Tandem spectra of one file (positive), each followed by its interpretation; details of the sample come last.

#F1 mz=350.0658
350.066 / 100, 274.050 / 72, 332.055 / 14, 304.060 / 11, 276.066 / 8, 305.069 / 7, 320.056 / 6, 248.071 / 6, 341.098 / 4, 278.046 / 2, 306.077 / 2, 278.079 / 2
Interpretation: Ion C19H12NO6+, likely [M+H]+ of C19H11NO6; structure open. Collision energy 27.5.
Candidates for C19H11NO6 [M+H]+, with the chance of each: Hypecoumine, O=C1OC(c2nccc3cc4c(cc23)OCO4)c2ccc3c(c21)OCO3 36%; O=C1OCc2c1nc1ccc3c(c1c2-c1ccc2c(c1)OCO2)OCO3 12%; O=C1OC(c2nccc3cc4c(cc23)OCO4)c2cc3c(cc21)OCO3 5%; O=C1OC(c2nccc3c4c(ccc23)OCO4)c2ccc3c(c21)OCO3 3%; O=C(O)COC(=O)c1c2c(n3ccccc13)C(=O)c1ccccc1C2=O (in silico) 3%; not listed 41%
Peak formulas, by exact mass: 248.071 = C16H10NO2+; 276.066 = C17H10NO3+ loss of C2H2O3; 304.060 = C18H10NO4+ loss of CH2O2; 320.056 = C18H10NO5+ loss of CH2O; 332.055 = C19H10NO5+ loss of H2O; 350.066 = C19H12NO6+ (precursor)

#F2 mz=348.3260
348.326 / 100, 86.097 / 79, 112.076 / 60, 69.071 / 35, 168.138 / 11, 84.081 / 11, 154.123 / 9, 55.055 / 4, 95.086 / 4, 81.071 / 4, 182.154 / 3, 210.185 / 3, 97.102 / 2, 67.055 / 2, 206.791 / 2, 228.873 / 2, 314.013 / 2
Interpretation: Ion formula C23H42NO+; adduct and structure open. Class: Piperidines. Collision energy 27.5.
Peak formulas, by exact mass: 55.055 = C4H7+; 69.071 = C5H9+; 81.071 = C6H9+; 84.081 = C5H10N+; 86.097 = C5H12N+; 95.086 = C7H11+; 112.076 = C6H10NO+; 154.123 = C9H16NO+; 168.138 = C10H18NO+; 348.326 = C23H42NO+ (precursor)

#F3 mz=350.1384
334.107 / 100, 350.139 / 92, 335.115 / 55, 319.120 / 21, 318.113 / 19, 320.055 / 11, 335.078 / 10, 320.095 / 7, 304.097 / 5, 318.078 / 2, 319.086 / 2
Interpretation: Ion formula C21H20NO4+; adduct and structure open. Class: Protoberberine alkaloids and derivatives. Collision energy 27.5.
Peak formulas, by exact mass: 304.097 = C19H14NO3+ loss of C2H6O; 318.113 = C20H16NO3+ loss of CH4O; 319.120 = C20H17NO3+•; 334.107 = C20H16NO4+ loss of CH4; 335.115 = C20H17NO4+•; 350.139 = C21H20NO4+ (precursor)

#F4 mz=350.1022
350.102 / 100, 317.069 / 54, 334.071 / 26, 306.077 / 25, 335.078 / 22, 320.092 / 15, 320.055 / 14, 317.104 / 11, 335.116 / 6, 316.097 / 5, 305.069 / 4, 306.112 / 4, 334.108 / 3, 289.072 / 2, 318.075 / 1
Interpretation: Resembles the [M+H-H2O]+ spectrum of a known compound (COc1c(O)ccc2c1C(OC)N(C)c1c-2ccc2cc3c(cc12)OCO3, m/z 348.1230); the precursor differs by +O -CH2. 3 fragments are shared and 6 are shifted. That gives C20H16NO5+. The scaffold is a hypothesis. Collision energy 27.5.
Peak formulas, by exact mass: 306.077 = C18H12NO4+ loss of C2H4O; 317.069 = C19H11NO4+•; 320.055 = C18H10NO5+ loss of C2H6; 320.092 = C19H14NO4+ loss of CH2O; 334.071 = C19H12NO5+ loss of CH4; 335.078 = C19H13NO5+•; 350.102 = C20H16NO5+ (precursor)

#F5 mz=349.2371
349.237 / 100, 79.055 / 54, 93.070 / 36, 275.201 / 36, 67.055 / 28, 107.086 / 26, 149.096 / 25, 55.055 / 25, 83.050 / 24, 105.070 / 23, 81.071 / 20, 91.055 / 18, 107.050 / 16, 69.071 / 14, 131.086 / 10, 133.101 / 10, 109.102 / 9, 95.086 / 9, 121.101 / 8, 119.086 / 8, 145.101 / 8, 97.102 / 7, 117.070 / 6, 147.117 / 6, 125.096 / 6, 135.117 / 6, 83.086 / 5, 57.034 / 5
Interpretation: Ion formula C21H33O4+; adduct and structure open. Collision energy 27.5.
Candidates for C21H34O5 [M+H-H2O]+, with the chance of each: CCC=CCC1C(=O)C=CC1CCCCCCCC(=O)OCC(O)CO 38%; not listed 62%
Peak formulas, by exact mass: 55.055 = C4H7+; 57.034 = C3H5O+; 67.055 = C5H7+; 69.071 = C5H9+; 79.055 = C6H7+; 81.071 = C6H9+; 83.050 = C5H7O+; 83.086 = C6H11+; 91.055 = C7H7+; 93.070 = C7H9+; 95.086 = C7H11+; 97.102 = C7H13+; 105.070 = C8H9+; 107.050 = C7H7O+; 107.086 = C8H11+; 109.102 = C8H13+; 117.070 = C9H9+; 119.086 = C9H11+; 121.101 = C9H13+; 125.096 = C8H13O+; 131.086 = C10H11+; 133.101 = C10H13+; 135.117 = C10H15+; 145.101 = C11H13+; 147.117 = C11H15+; 149.096 = C10H13O+; 275.201 = C18H27O2+ loss of C3H6O2; 349.237 = C21H33O4+ (precursor)

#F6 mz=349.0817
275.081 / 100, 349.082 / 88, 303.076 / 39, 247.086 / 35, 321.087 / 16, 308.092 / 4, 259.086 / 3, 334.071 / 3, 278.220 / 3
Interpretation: Ion C19H13N2O5+, likely [M+H]+ of C19H12N2O5; structure open. Collision energy 27.5.
Peak formulas, by exact mass: 247.086 = C16H11N2O+; 275.081 = C17H11N2O2+ loss of C2H2O3; 303.076 = C18H11N2O3+ loss of CH2O2; 321.087 = C18H13N2O4+ loss of CO; 349.082 = C19H13N2O5+ (precursor)

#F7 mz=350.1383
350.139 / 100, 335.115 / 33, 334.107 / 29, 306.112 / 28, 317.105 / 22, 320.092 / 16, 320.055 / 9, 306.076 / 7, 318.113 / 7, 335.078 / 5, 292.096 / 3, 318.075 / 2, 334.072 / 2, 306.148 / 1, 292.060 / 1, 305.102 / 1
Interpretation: Formula C21H20NO4, ion [M]+. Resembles 13-Methylberberine (COc1ccc2c(C)c3[n+](cc2c1OC)CCc1cc2c(cc1-3)OCO2) but not peak for peak; possibly an isomer. Class: Protoberberine alkaloids and derivatives. Collision energy 27.5.
Peak formulas, by exact mass: 292.096 = C18H14NO3+ loss of C3H6O; 306.112 = C19H16NO3+ loss of C2H4O; 318.113 = C20H16NO3+ loss of CH4O; 320.092 = C19H14NO4+ loss of C2H6; 334.107 = C20H16NO4+ loss of CH4; 335.115 = C20H17NO4+•; 350.139 = C21H20NO4+ (precursor)

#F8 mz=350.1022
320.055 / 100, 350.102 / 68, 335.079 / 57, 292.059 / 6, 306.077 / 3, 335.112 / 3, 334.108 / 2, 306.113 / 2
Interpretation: Ion C20H16NO5+, likely [M+H]+ of C20H15NO5; structure open. Collision energy 27.5.
Peak formulas, by exact mass: 320.055 = C18H10NO5+ loss of C2H6; 335.079 = C19H13NO5+•; 350.102 = C20H16NO5+ (precursor)

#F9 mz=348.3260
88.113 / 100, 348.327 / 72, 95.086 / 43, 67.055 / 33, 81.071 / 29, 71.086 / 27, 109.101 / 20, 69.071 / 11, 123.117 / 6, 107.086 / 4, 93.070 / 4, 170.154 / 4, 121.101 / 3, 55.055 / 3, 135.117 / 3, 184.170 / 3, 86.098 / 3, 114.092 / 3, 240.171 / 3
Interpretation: Ion formula C23H42NO+; adduct and structure open. Class: Fatty Acyls. Collision energy 27.5.
Peak formulas, by exact mass: 67.055 = C5H7+; 69.071 = C5H9+; 71.086 = C5H11+; 81.071 = C6H9+; 88.113 = C5H14N+; 93.070 = C7H9+; 95.086 = C7H11+; 107.086 = C8H11+; 109.101 = C8H13+; 123.117 = C9H15+; 348.327 = C23H42NO+ (precursor)

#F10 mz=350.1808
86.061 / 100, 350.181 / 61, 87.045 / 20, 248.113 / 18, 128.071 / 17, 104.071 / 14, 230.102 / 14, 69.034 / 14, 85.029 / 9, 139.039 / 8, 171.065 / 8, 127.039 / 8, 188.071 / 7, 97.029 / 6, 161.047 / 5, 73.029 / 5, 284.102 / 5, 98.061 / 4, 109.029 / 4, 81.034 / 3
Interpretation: Best ion formula, uncertain: C15H28NO8+. Collision energy 27.5.
Peak formulas, by exact mass: 69.034 = C4H5O+; 73.029 = C3H5O2+; 85.029 = C4H5O2+; 86.061 = C4H8NO+; 87.045 = C4H7O2+; 97.029 = C5H5O2+; 98.061 = C5H8NO+; 104.071 = C4H10NO2+; 109.029 = C6H5O2+; 127.039 = C6H7O3+; 128.071 = C6H10NO2+; 139.039 = C7H7O3+; 171.065 = C8H11O4+; 188.071 = C11H10NO2+; 230.102 = C10H16NO5+; 248.113 = C10H18NO6+; 350.181 = C15H28NO8+ (precursor)

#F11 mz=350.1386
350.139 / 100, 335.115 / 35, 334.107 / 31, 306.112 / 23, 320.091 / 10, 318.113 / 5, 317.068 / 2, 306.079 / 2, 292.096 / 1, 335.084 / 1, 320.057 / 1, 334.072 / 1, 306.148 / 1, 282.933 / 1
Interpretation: Putatively 13-Methylberberine (C21H20NO4, [M]+): COc1ccc2c(C)c3[n+](cc2c1OC)CCc1cc2c(cc1-3)OCO2. Belongs to Alkaloids and derivatives / Protoberberine alkaloids and derivatives. Collision energy 27.5.
Peak formulas, by exact mass: 292.096 = C18H14NO3+ loss of C3H6O; 306.112 = C19H16NO3+ loss of C2H4O; 318.113 = C20H16NO3+ loss of CH4O; 334.107 = C20H16NO4+ loss of CH4; 335.115 = C20H17NO4+•; 350.139 = C21H20NO4+ (precursor)

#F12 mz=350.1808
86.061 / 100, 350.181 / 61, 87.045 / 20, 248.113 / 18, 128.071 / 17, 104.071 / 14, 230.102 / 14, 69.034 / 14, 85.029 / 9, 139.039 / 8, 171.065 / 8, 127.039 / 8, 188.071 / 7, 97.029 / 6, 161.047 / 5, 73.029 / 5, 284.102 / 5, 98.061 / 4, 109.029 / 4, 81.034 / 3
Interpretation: Best ion formula, uncertain: C15H28NO8+. Collision energy 27.5.
Peak formulas, by exact mass: 69.034 = C4H5O+; 73.029 = C3H5O2+; 85.029 = C4H5O2+; 86.061 = C4H8NO+; 87.045 = C4H7O2+; 97.029 = C5H5O2+; 98.061 = C5H8NO+; 104.071 = C4H10NO2+; 109.029 = C6H5O2+; 127.039 = C6H7O3+; 128.071 = C6H10NO2+; 139.039 = C7H7O3+; 171.065 = C8H11O4+; 188.071 = C11H10NO2+; 230.102 = C10H16NO5+; 248.113 = C10H18NO6+; 350.181 = C15H28NO8+ (precursor)

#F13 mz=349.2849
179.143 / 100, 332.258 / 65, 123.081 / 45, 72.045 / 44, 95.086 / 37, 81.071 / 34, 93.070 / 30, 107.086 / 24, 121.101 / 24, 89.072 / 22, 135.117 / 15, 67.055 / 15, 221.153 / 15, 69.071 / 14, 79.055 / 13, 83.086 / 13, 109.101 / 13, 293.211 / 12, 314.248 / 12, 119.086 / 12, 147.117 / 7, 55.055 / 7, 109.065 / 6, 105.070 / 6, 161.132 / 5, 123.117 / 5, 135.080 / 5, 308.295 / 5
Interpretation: Ion C21H37N2O2+, likely [M+H]+ of C21H36N2O2; structure open. Collision energy 27.5.
Candidates for C21H36N2O2 [M+H]+, with the chance of each: CCC=CCC=CCC=CCCCCCCCC(=O)NCCC(N)=O (in silico) 17%; CCC=CCC=CCC=CCCCCCCCC(=O)NC(=O)CCN (in silico) 4%; not listed 79%
Peak formulas, by exact mass: 55.055 = C4H7+; 67.055 = C5H7+; 69.071 = C5H9+; 72.045 = C3H6NO+; 79.055 = C6H7+; 81.071 = C6H9+; 83.086 = C6H11+; 89.072 = C3H9N2O+; 93.070 = C7H9+; 95.086 = C7H11+; 105.070 = C8H9+; 107.086 = C8H11+; 109.065 = C7H9O+; 109.101 = C8H13+; 119.086 = C9H11+; 121.101 = C9H13+; 123.081 = C8H11O+; 123.117 = C9H15+; 135.080 = C9H11O+; 135.117 = C10H15+; 147.117 = C11H15+; 161.132 = C12H17+; 179.143 = C12H19O+; 221.153 = C14H21O2+; 314.248 = C21H32NO+ loss of H2O + NH3; 332.258 = C21H34NO2+ loss of NH3

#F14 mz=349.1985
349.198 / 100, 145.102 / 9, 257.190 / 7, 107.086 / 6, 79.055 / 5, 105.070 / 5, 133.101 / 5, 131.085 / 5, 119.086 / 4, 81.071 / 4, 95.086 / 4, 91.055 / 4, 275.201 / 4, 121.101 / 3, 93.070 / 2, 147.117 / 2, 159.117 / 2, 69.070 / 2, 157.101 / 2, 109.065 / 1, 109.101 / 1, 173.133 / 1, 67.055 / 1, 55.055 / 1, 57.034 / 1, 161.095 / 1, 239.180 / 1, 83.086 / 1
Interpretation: Ion C18H30NaO5+, likely [M+Na]+ of C18H30O5; structure open. Collision energy 27.5.
Peak formulas, by exact mass: 55.055 = C4H7+; 57.034 = C3H5O+; 67.055 = C5H7+; 69.070 = C5H9+; 79.055 = C6H7+; 81.071 = C6H9+; 83.086 = C6H11+; 91.055 = C7H7+; 93.070 = C7H9+; 95.086 = C7H11+; 105.070 = C8H9+; 107.086 = C8H11+; 109.065 = C7H9O+; 109.101 = C8H13+; 119.086 = C9H11+; 121.101 = C9H13+; 131.085 = C10H11+; 133.101 = C10H13+; 145.102 = C11H13+; 147.117 = C11H15+; 157.101 = C12H13+; 159.117 = C12H15+; 173.133 = C13H17+; 257.190 = C18H25O+ loss of H5NaO4; 275.201 = C18H27O2+ loss of H3NaO3; 349.198 = C18H30NaO5+ (precursor)

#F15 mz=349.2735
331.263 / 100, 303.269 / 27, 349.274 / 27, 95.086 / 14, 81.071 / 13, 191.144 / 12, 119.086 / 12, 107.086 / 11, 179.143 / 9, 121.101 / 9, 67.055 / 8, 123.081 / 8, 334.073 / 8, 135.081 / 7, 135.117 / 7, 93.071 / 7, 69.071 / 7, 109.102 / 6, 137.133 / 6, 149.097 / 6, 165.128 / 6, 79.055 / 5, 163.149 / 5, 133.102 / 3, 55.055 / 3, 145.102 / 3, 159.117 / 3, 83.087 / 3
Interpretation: Ion formula C22H37O3+; adduct and structure open. Collision energy 27.5.
Peak formulas, by exact mass: 67.055 = C5H7+; 69.071 = C5H9+; 79.055 = C6H7+; 81.071 = C6H9+; 93.071 = C7H9+; 95.086 = C7H11+; 107.086 = C8H11+; 109.102 = C8H13+; 119.086 = C9H11+; 121.101 = C9H13+; 123.081 = C8H11O+; 135.081 = C9H11O+; 135.117 = C10H15+; 137.133 = C10H17+; 149.097 = C10H13O+; 163.149 = C12H19+; 165.128 = C11H17O+; 179.143 = C12H19O+; 191.144 = C13H19O+; 303.269 = C21H35O+ loss of CH2O2; 331.263 = C22H35O2+ loss of H2O; 349.274 = C22H37O3+ (precursor)

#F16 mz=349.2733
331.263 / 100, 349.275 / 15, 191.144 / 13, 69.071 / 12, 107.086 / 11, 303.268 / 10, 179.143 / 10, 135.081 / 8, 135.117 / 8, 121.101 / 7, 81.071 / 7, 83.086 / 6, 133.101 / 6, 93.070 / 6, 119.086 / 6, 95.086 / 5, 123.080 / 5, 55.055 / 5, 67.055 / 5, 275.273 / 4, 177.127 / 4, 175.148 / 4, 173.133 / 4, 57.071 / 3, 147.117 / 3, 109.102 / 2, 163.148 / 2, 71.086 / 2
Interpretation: Level 3: related to the [M+H-H2O]+ ion of Prostaglandin A1, CCCCCC(O)C=CC1C=CC(=O)C1CCCCCCC(=O)O, with +C2H6 (+30.0470 Da). 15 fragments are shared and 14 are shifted. Ion formula C22H37O3+. The scaffold is a hypothesis. Collision energy 27.5.
Peak formulas, by exact mass: 55.055 = C4H7+; 57.071 = C4H9+; 67.055 = C5H7+; 69.071 = C5H9+; 81.071 = C6H9+; 83.086 = C6H11+; 93.070 = C7H9+; 95.086 = C7H11+; 107.086 = C8H11+; 109.102 = C8H13+; 119.086 = C9H11+; 121.101 = C9H13+; 123.080 = C8H11O+; 133.101 = C10H13+; 135.081 = C9H11O+; 135.117 = C10H15+; 147.117 = C11H15+; 163.148 = C12H19+; 173.133 = C13H17+; 175.148 = C13H19+; 177.127 = C12H17O+; 191.144 = C13H19O+; 303.268 = C21H35O+ loss of CH2O2; 331.263 = C22H35O2+ loss of H2O; 349.275 = C22H37O3+ (precursor)

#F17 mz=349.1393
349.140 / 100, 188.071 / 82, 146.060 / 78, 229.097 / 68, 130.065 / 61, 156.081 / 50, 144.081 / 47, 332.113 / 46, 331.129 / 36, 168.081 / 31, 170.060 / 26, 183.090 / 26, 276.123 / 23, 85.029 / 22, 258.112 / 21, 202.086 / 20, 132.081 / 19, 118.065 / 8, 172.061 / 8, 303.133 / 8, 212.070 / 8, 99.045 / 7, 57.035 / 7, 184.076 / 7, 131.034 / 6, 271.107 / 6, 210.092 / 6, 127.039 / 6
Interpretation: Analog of 1-beta-D-Glucopyranosyl-L-tryptophan (NC(Cc1cn(C2OC(CO)C(O)C(O)C2O)c2ccccc12)C(=O)O); mass difference -18.0106, -H2O. (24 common, 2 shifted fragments) Ion formula C17H21N2O6+. Suggests water lost: an anhydro form, or an in-source dehydration ion of the same compound. The link is tentative. Collision energy 27.5.
Peak formulas, by exact mass: 85.029 = C4H5O2+; 118.065 = C8H8N+; 130.065 = C9H8N+; 132.081 = C9H10N+; 144.081 = C10H10N+; 146.060 = C9H8NO+; 156.081 = C11H10N+; 168.081 = C12H10N+; 170.060 = C11H8NO+; 172.061 = C7H10NO4+; 184.076 = C12H10NO+; 188.071 = C11H10NO2+; 202.086 = C12H12NO2+; 210.092 = C14H12NO+; 212.070 = C13H10NO2+; 229.097 = C13H13N2O2+; 258.112 = C15H16NO3+ loss of C2H5NO3; 276.123 = C15H18NO4+ loss of C2H3NO2; 303.133 = C16H19N2O4+ loss of CH2O2; 332.113 = C17H18NO6+ loss of NH3; 349.140 = C17H21N2O6+ (precursor)

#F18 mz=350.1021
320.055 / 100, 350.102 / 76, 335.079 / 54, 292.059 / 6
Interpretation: Ion C20H16NO5+, likely [M+H]+ of C20H15NO5; structure open. Collision energy 27.5.
Peak formulas, by exact mass: 292.059 = C17H10NO4+ loss of C3H6O; 320.055 = C18H10NO5+ loss of C2H6; 335.079 = C19H13NO5+•; 350.102 = C20H16NO5+ (precursor)

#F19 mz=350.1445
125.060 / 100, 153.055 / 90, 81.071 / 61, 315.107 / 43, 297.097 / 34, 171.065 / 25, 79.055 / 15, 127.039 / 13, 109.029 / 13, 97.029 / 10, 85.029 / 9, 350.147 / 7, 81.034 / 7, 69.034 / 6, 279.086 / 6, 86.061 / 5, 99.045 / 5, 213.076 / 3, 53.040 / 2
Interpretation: Ion C14H24NO9+, likely [M+NH4]+ of C14H20O9; structure open. Collision energy 27.5.
Peak formulas, by exact mass: 69.034 = C4H5O+; 79.055 = C6H7+; 81.034 = C5H5O+; 81.071 = C6H9+; 85.029 = C4H5O2+; 97.029 = C5H5O2+; 99.045 = C5H7O2+; 109.029 = C6H5O2+; 125.060 = C7H9O2+; 127.039 = C6H7O3+; 153.055 = C8H9O3+; 171.065 = C8H11O4+; 279.086 = C14H15O6+ loss of H9NO3; 297.097 = C14H17O7+ loss of 2 H2O + NH3; 315.107 = C14H19O8+ loss of H2O + NH3; 350.147 = C14H24NO9+ (precursor)

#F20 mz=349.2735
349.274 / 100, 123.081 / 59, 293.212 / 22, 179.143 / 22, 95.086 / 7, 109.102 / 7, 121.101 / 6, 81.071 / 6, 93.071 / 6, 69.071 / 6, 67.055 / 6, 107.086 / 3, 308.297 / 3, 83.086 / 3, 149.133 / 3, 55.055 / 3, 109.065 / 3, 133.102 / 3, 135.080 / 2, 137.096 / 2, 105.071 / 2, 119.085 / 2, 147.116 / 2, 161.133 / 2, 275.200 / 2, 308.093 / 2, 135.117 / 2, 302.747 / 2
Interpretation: Ion C22H37O3+; neutral C22H36O3, RDBE 5; structure open. Collision energy 27.5.
Peak formulas, by exact mass: 55.055 = C4H7+; 67.055 = C5H7+; 69.071 = C5H9+; 81.071 = C6H9+; 83.086 = C6H11+; 93.071 = C7H9+; 95.086 = C7H11+; 107.086 = C8H11+; 109.065 = C7H9O+; 109.102 = C8H13+; 121.101 = C9H13+; 123.081 = C8H11O+; 133.102 = C10H13+; 135.080 = C9H11O+; 149.133 = C11H17+; 179.143 = C12H19O+; 293.212 = C18H29O3+ loss of C4H8; 349.274 = C22H37O3+ (precursor)

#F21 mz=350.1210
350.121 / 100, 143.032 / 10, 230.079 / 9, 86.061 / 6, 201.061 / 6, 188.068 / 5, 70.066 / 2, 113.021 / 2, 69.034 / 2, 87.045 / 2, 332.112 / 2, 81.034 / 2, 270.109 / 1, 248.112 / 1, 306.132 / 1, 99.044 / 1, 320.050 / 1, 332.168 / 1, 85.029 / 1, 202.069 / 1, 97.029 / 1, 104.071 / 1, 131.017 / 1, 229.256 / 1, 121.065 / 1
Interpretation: Ion C15H21NNaO7+, likely [M+Na]+ of C15H21NO7; structure open. Collision energy 27.5.
Candidates for C15H21NO7 [M+Na]+, with the chance of each: O=CC(NC(Cc1ccccc1)C(=O)O)C(O)C(O)C(O)CO 27%; not listed 73%
Peak formulas, by exact mass: 69.034 = C4H5O+; 70.066 = C4H8N+; 81.034 = C5H5O+; 85.029 = C4H5O2+; 86.061 = C4H8NO+; 87.045 = C4H7O2+; 97.029 = C5H5O2+; 99.044 = C5H7O2+; 104.071 = C4H10NO2+; 113.021 = C3H6NaO3+; 121.065 = C8H9O+; 143.032 = C4H8NaO4+; 188.068 = C9H11NNaO2+; 202.069 = C6H13NNaO5+; 230.079 = C11H13NNaO3+; 248.112 = C10H18NO6+; 270.109 = C14H17NNaO3+ loss of CH4O4; 306.132 = C14H21NNaO5+ loss of CO2; 350.121 = C15H21NNaO7+ (precursor)

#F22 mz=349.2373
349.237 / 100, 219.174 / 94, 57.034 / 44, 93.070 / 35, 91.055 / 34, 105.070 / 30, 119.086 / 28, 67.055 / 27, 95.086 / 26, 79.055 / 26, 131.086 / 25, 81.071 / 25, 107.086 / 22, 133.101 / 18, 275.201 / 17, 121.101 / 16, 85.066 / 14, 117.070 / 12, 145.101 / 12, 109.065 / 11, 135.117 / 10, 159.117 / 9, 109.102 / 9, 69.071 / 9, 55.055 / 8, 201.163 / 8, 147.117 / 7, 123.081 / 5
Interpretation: Ion formula C21H33O4+; adduct and structure open. Collision energy 27.5.
Peak formulas, by exact mass: 55.055 = C4H7+; 57.034 = C3H5O+; 67.055 = C5H7+; 69.071 = C5H9+; 79.055 = C6H7+; 81.071 = C6H9+; 85.066 = C5H9O+; 91.055 = C7H7+; 93.070 = C7H9+; 95.086 = C7H11+; 105.070 = C8H9+; 107.086 = C8H11+; 109.065 = C7H9O+; 109.102 = C8H13+; 117.070 = C9H9+; 119.086 = C9H11+; 121.101 = C9H13+; 123.081 = C8H11O+; 131.086 = C10H11+; 133.101 = C10H13+; 135.117 = C10H15+; 145.101 = C11H13+; 147.117 = C11H15+; 159.117 = C12H15+; 201.163 = C15H21+; 219.174 = C15H23O+; 275.201 = C18H27O2+ loss of C3H6O2; 349.237 = C21H33O4+ (precursor)

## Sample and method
Organism listed for the study: Coptis chinensis
Mass spectrometer: Q Exactive
Title: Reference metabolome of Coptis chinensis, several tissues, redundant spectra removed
